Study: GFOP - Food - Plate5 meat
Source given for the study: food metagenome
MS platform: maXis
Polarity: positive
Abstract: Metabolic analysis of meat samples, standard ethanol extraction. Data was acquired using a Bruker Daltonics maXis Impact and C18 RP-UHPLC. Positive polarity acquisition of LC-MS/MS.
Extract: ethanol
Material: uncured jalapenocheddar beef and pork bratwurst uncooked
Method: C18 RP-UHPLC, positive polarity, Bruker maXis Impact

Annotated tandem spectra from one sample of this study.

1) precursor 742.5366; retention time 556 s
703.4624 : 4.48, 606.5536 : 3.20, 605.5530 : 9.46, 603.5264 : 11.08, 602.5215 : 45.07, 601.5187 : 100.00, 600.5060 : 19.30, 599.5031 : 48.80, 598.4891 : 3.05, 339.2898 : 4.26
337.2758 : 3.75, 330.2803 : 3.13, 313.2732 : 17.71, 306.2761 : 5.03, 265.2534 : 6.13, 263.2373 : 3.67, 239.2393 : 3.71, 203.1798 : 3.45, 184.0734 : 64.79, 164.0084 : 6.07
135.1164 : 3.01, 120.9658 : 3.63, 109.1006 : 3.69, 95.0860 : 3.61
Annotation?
Ion formula C41H77NO8P+; adduct and structure open. Likely class: Glycerophospholipids.
Peak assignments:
  184.0734: C5H15NO4P+
  313.2732: C19H37O3+
  339.2898: C21H39O3+
  599.5031: C39H67O4+
  601.5187: C39H69O4+

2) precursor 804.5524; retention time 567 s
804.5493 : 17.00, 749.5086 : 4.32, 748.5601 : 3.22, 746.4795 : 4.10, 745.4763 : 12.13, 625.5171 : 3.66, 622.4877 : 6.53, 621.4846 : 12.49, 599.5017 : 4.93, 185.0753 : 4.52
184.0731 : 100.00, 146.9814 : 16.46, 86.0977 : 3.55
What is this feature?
[M+H]+ of PC 38:7, C46H78NO8P.
Peak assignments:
  184.0731: C5H15NO4P+
  599.5017: C39H67O4+
  621.4846: C34H70O7P+
  749.5086: C43H74O8P+
  804.5493: C46H79NO8P+ (precursor)

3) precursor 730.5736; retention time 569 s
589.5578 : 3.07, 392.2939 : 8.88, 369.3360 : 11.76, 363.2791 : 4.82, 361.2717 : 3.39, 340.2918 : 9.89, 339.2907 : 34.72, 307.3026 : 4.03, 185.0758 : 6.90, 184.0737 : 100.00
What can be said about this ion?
Ion formula C41H81NO7P+; adduct and structure open. Likely class: Glycerophospholipids.
Peak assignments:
  184.0737: C5H15NO4P+
  339.2907: C24H37N+•
  369.3360: C23H45O3+
  392.2939: C27H38NO+

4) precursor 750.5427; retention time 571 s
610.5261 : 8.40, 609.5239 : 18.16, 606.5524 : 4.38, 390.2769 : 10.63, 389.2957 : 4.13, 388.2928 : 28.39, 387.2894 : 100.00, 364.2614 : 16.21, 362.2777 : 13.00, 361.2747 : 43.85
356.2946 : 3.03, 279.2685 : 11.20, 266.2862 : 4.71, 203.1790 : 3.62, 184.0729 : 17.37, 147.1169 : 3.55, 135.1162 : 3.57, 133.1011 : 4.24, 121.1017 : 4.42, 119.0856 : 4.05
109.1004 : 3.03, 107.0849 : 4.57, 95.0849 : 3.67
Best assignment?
Ion formula C43H77NO7P+; adduct and structure open. Likely class: Glycerophospholipids.
Peak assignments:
  107.0849: C8H11+
  119.0856: C9H11+
  121.1017: C9H13+
  133.1011: C10H13+
  184.0729: C5H15NO4P+
  279.2685: C19H35O+
  361.2747: C23H37O3+
  364.2614: C18H39NO4P+
  387.2894: C25H39O3+
  390.2769: C20H41NO4P+
  609.5239: C41H69O3+

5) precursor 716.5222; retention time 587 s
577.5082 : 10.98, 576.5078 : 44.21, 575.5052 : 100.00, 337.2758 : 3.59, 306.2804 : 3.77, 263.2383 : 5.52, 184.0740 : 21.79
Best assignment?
Ion formula C39H75NO8P+; adduct and structure open. Likely class: Glycerophospholipids.
Peak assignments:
  184.0740: C5H15NO4P+

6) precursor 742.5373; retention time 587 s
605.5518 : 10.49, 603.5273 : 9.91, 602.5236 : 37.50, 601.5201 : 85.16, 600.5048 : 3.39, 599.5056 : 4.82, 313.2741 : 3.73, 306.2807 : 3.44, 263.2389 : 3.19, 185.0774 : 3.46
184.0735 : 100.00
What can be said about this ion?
Ion formula C41H77NO8P+; adduct and structure open. Likely class: Glycerophospholipids.
Peak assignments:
  184.0735: C5H15NO4P+
  601.5201: C39H69O4+
  605.5518: C39H73O4+

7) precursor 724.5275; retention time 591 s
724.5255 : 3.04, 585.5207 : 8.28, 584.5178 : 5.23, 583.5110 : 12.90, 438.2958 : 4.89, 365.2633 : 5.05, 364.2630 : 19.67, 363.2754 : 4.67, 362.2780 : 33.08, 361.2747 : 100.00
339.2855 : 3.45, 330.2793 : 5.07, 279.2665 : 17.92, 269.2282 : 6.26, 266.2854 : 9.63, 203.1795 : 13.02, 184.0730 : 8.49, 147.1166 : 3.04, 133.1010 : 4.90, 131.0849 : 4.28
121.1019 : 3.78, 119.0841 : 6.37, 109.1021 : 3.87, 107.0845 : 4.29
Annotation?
Ion formula C41H75NO7P+; adduct and structure open. Likely class: Glycerophospholipids.
Peak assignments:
  107.0845: C8H11+
  131.0849: C10H11+
  133.1010: C10H13+
  184.0730: C5H15NO4P+
  203.1795: C15H23+
  330.2793: C22H36NO+
  361.2747: C23H37O3+
  364.2630: C25H34NO+
  584.5178: C35H71NO3P+
  724.5255: C41H75NO7P+ (precursor)

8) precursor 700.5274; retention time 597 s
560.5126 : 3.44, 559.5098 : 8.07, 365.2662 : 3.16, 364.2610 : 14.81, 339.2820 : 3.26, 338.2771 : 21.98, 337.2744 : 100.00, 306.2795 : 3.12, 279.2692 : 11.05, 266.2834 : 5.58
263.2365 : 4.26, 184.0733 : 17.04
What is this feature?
Ion formula C39H75NO7P+; adduct and structure open. Likely class: Glycerophospholipids.
Peak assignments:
  184.0733: C5H15NO4P+
  263.2365: C18H31O+
  266.2834: C18H36N+
  337.2744: C21H37O3+
  364.2610: C18H39NO4P+
  559.5098: C37H67O3+

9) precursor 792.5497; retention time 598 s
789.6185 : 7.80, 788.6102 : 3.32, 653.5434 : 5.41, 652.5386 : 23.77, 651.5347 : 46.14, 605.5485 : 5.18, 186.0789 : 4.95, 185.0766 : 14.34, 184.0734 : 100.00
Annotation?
Ion formula C45H79NO8P+; adduct and structure open. Likely class: Glycerophospholipids.
Peak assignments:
  184.0734: C5H15NO4P+
  605.5485: C39H73O4+
  651.5347: C43H71O4+

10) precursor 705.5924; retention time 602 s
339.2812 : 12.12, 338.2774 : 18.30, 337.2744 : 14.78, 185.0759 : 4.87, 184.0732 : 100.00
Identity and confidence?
Fragments are those of a sphingomyelin. Mass fits SM 34:0;O2, C39H81N2O6P, as [M+H]+.
Peak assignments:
  184.0732: C5H15NO4P+
  337.2744: C21H37O3+

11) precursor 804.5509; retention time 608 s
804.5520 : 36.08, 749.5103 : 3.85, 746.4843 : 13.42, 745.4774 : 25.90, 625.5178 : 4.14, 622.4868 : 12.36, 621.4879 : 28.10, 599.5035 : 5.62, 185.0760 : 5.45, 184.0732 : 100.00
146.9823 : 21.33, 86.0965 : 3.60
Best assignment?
Ion formula C44H80NNaO8P+; adduct and structure open. Likely class: Glycerophospholipids.
Peak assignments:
  146.9823: C2H5NaO4P+
  599.5035: C39H67O4+
  621.4879: C41H65O4+
  745.4774: C41H71NaO8P+
  746.4843: C41H72NaO8P+•
  804.5520: C44H80NNaO8P+ (precursor)

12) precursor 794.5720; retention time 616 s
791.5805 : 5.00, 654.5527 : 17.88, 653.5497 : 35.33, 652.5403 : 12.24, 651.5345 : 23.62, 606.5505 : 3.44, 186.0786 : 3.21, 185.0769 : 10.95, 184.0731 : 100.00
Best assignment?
Ion formula C45H81NO8P+; adduct and structure open. Likely class: Glycerophospholipids.
Peak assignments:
  184.0731: C5H15NO4P+
  651.5345: C43H71O4+
  653.5497: C43H73O4+

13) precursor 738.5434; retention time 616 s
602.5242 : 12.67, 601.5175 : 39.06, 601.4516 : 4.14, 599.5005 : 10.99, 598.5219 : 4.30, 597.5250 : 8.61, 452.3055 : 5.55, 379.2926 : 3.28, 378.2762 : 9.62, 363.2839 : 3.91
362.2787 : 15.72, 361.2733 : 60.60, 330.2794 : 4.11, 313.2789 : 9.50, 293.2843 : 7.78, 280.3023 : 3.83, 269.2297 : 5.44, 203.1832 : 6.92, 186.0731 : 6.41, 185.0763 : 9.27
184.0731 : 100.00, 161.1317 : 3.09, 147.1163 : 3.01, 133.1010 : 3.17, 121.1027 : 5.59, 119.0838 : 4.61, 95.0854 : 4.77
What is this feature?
Ion formula C42H77NO7P+; adduct and structure open. Likely class: Glycerophospholipids.
Peak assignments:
  95.0854: C7H11+
  184.0731: C5H15NO4P+
  293.2843: C20H37O+
  330.2794: C22H36NO+
  361.2733: C23H37O3+
  378.2762: C19H41NO4P+
  597.5250: C40H69O3+
  601.5175: C39H69O4+
  602.5242: C39H70O4+•

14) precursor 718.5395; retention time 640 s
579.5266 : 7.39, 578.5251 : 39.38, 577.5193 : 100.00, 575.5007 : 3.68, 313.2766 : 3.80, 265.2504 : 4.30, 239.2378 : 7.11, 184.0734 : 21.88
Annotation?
Ion formula C39H77NO8P+; adduct and structure open. Likely class: Glycerophospholipids.
Peak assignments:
  184.0734: C5H15NO4P+
  577.5193: C37H69O4+

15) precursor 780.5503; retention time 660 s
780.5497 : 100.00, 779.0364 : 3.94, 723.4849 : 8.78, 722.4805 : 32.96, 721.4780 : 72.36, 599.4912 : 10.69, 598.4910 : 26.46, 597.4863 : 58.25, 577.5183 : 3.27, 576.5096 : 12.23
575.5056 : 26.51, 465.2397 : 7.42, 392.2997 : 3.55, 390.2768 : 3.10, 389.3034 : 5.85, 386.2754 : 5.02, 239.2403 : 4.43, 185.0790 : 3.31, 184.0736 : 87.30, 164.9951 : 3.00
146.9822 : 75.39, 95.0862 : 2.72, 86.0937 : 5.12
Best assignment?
Ion formula C42H80NNaO8P+; adduct and structure open. Likely class: Glycerophospholipids.
Peak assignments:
  146.9822: C2H5NaO4P+
  575.5056: C40H65NO+•
  721.4780: C39H71NaO8P+
  780.5497: C42H80NNaO8P+ (precursor)

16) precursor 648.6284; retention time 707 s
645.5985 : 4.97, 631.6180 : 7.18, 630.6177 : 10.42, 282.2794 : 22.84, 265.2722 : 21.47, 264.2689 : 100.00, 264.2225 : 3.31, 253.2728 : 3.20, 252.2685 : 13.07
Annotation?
Cer 18:1;O2/24:1, C42H81NO3, [M+H]+; ceramide by its class-specific fragments. Double-bond positions are not determined.
Peak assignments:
  252.2685: C17H34N+
  264.2689: C18H34N+
  282.2794: C18H36NO+
  630.6177: C42H80NO2+

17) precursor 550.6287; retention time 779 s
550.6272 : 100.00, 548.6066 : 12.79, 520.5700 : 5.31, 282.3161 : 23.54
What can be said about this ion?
Ion formula C38H80N+; adduct and structure open. Likely class: Organonitrogen compounds.
Peak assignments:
  282.3161: C19H40N+
  550.6272: C38H80N+ (precursor)
